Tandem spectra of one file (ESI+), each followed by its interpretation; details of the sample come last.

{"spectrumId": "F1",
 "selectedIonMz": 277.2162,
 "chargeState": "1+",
 "peaks": [[79.055, 17, "C6H7+"], [81.071, 24, "C6H9+"], [83.086, 6, "C6H11+"], [91.055, 6, "C7H7+"], [93.070, 33, "C7H9+"], [95.086, 14, "C7H11+"], [99.081, 6, "C6H11O+"], [105.070, 11, "C8H9+"], [107.086, 24, "C8H11+"], [109.101, 6, "C8H13+"], [119.086, 10, "C9H11+"], [121.102, 21], [131.086, 5, "C10H11+"], [133.101, 11, "C10H13+"], [135.117, 22], [145.101, 7, "C11H13+"], [147.117, 11, "C11H15+"], [149.132, 11, "C11H17+"], [151.111, 7, "C10H15O+"], [161.132, 11, "C12H17+"], [163.111, 15, "C11H15O+"], [163.148, 8, "C12H19+"], [171.117, 7], [179.143, 6, "C12H19O+"], [213.924, 12], [241.195, 10, "C18H25+"], [259.205, 18, "C18H27O+"], [277.216, 100, "C18H29O2+ precursor"]]}
Annotation: The ion is C18H29O2+. Observed at 4.8 min.

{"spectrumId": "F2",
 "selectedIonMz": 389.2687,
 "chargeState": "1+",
 "peaks": [[81.070, 12, "C6H9+"], [93.070, 10, "C7H9+"], [95.086, 19, "C7H11+"], [105.070, 10, "C8H9+"], [107.086, 9, "C8H11+"], [109.102, 9, "C8H13+"], [119.086, 9, "C9H11+"], [121.102, 8], [133.101, 11, "C10H13+"], [145.101, 14, "C11H13+"], [147.117, 10, "C11H15+"], [157.102, 13, "C12H13+"], [159.117, 11, "C12H15+"], [169.101, 8, "C13H13+"], [171.117, 8, "C13H15+"], [185.133, 10, "C14H17+"], [197.133, 8, "C15H17+"], [211.149, 14, "C16H19+"], [225.164, 10, "C17H21+"], [227.179, 10, "C17H23+"], [229.159, 9, "C16H21O+"], [245.154, 8, "C16H21O2+"], [253.196, 9, "C19H25+"], [317.227, 10, "C24H29+"], [335.238, 30, "C24H31O+"], [353.247, 100, "C24H33O2+"], [371.258, 80, "C24H35O3+"], [389.268, 34, "C24H37O4+ precursor"]]}
Annotation: The ion is C24H37O4+. Likely class: Steroids and steroid derivatives. Observed at 4.8 min.

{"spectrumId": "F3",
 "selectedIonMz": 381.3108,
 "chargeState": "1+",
 "peaks": [[79.055, 4, "C6H7+"], [81.071, 6, "C6H9+"], [86.098, 3], [88.077, 7, "C4H10NO+"], [93.071, 5, "C7H9+"], [95.086, 11, "C7H11+"], [109.102, 6, "C8H13+"], [119.086, 5, "C9H11+"], [121.102, 3], [126.092, 9, "C7H12NO+"], [135.081, 4, "C9H11O+"], [159.117, 5, "C12H15+"], [163.151, 4], [168.102, 5, "C9H14NO2+"], [207.796, 4], [259.206, 8], [275.203, 3], [277.216, 4], [289.179, 4], [292.229, 5], [316.263, 4], [318.283, 4], [328.264, 5, "C22H34NO+"], [334.275, 13, "C21H36NO2+"], [346.275, 24, "C22H36NO2+"], [363.300, 100, "C22H39N2O2+"], [364.286, 9, "C22H38NO3+"], [381.313, 50, "C22H41N2O3+ precursor"]]}
Annotation: The ion is C22H41N2O3+. Observed at 4.9 min.

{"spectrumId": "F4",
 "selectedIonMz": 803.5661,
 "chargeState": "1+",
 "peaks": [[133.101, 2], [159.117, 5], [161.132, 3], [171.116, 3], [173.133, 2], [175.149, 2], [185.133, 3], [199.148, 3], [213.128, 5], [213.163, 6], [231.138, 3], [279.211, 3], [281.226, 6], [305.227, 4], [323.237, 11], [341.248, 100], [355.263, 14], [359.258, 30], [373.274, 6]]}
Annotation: Unassigned. Observed at 4.9 min.

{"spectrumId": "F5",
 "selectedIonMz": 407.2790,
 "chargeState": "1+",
 "peaks": [[81.071, 6, "C6H9+"], [95.086, 9, "C7H11+"], [143.086, 8, "C11H11+"], [145.101, 12, "C11H13+"], [157.101, 10, "C12H13+"], [159.117, 9, "C12H15+"], [183.117, 7, "C14H15+"], [185.133, 7, "C14H17+"], [197.133, 12, "C15H17+"], [199.148, 7, "C15H19+"], [209.133, 10, "C16H17+"], [211.148, 8, "C16H19+"], [213.164, 9, "C16H21+"], [225.163, 11], [227.144, 10], [235.148, 19], [243.138, 24], [245.154, 18, "C16H21O2+"], [253.159, 17], [271.169, 22], [285.185, 7], [297.185, 6], [307.242, 22, "C23H31+"], [317.227, 21, "C24H29+"], [335.237, 48, "C24H31O+"], [353.248, 100, "C24H33O2+"], [371.259, 38, "C24H35O3+"], [389.269, 11, "C24H37O4+"]]}
Annotation: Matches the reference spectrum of 3-alpha-7-beta-12-keto. Formula C24H38O5, ion [M+H]+, structure C1CC(C(C)CCC(=O)O)C2(C)C(=O)CC3C(C(O)CC4CC(O)CCC43C)C12. Observed at 4.9 min.

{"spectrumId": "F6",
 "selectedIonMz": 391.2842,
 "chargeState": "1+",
 "peaks": [[81.071, 8, "C6H9+"], [93.070, 5, "C7H9+"], [95.086, 7, "C7H11+"], [105.070, 12, "C8H9+"], [107.086, 6, "C8H11+"], [109.102, 5, "C8H13+"], [119.086, 5, "C9H11+"], [121.102, 6], [131.086, 7, "C10H11+"], [133.101, 12, "C10H13+"], [135.117, 7], [145.101, 11, "C11H13+"], [147.117, 10, "C11H15+"], [149.133, 4, "C11H17+"], [159.117, 35, "C12H15+"], [161.133, 11, "C12H17+"], [173.133, 9, "C13H17+"], [175.148, 4], [185.133, 5, "C14H17+"], [187.148, 4], [199.148, 9, "C15H19+"], [213.164, 8, "C16H21+"], [227.179, 5, "C17H23+"], [319.242, 10, "C24H31+"], [337.253, 24, "C24H33O+"], [355.263, 100, "C24H35O2+"], [373.274, 47, "C24H37O3+"], [391.284, 11, "C24H39O4+ precursor"]]}
Annotation: Ion C24H39O4+, likely [M+H]+ of C24H38O4; structure open. Likely class: Steroids and steroid derivatives. Observed at 5.0 min.
Possible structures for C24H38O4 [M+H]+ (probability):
  CC(CCC(=O)O)C1CCC2C3CC(=O)C4CC(O)CCC4(C)C3CCC12C: 0.09
  3beta,7beta-Dihydroxychol-5-en-24-oic Acid, CC(CCC(=O)O)C1CCC2C3C(O)C=C4CC(O)CCC4(C)C3CCC12C: 0.05
  something else: 0.86

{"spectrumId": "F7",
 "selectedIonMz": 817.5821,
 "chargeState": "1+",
 "peaks": [[81.070, 3], [95.086, 3], [105.070, 4, "C8H9+"], [109.102, 3], [119.086, 2], [121.101, 2], [131.085, 3], [133.101, 3], [135.117, 2], [145.101, 5, "C11H13+"], [147.117, 4, "C11H15+"], [149.132, 3], [159.117, 14, "C12H15+"], [161.133, 3], [173.132, 4], [175.148, 3], [185.133, 3], [199.149, 4], [213.164, 4, "C16H21+"], [227.179, 2], [241.194, 3], [255.211, 2], [319.242, 4, "C24H31+"], [337.252, 13], [355.263, 100, "C24H35O2+"], [373.274, 51, "C24H37O3+"], [391.285, 13, "C24H39O4+"], [719.948, 2]]}
Annotation: The ion is C48H81O10+. Likely class: Steroids and steroid derivatives. Observed at 5.0 min.
Possible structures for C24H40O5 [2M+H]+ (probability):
  Muricholic acid, CC(CCC(=O)O)C1CCC2C3C(O)C(O)C4CC(O)CCC4(C)C3CCC12C: 0.30
  something else: 0.70

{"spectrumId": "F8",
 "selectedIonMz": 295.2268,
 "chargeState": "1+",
 "peaks": [[79.055, 12, "C6H7+"], [81.071, 22, "C6H9+"], [83.086, 15, "C6H11+"], [85.102, 9, "C6H13+"], [91.055, 12, "C7H7+"], [93.071, 21, "C7H9+"], [95.086, 20, "C7H11+"], [97.102, 17, "C7H13+"], [99.081, 17, "C6H11O+"], [107.086, 21, "C8H11+"], [109.102, 15, "C8H13+"], [111.081, 21, "C7H11O+"], [113.096, 11, "C7H13O+"], [119.086, 11, "C9H11+"], [121.101, 18], [125.096, 16, "C8H13O+"], [133.101, 18, "C10H13+"], [135.117, 18], [147.117, 14, "C11H15+"], [149.133, 13, "C11H17+"], [151.112, 29, "C10H15O+"], [161.132, 14, "C12H17+"], [163.112, 9, "C11H15O+"], [165.128, 26, "C11H17O+"], [241.195, 12, "C18H25+"], [259.206, 16, "C18H27O+"], [277.216, 100, "C18H29O2+"], [295.227, 71, "C18H31O3+ precursor"]]}
Annotation: The ion is C18H31O3+. Observed at 5.0 min.

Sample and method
Organism: Mus musculus
MS platform: Q Exactive
Preparation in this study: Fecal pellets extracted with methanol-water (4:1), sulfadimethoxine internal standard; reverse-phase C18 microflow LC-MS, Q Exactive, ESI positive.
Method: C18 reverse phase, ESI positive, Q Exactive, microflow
Time: day 0
Treatment: iron-supplemented diet (0.6% Fe)
Health: healthy
Material: feces
Extract: methanol-water (4:1)
Project: 09182020 Mouse diet study microflow
Accession: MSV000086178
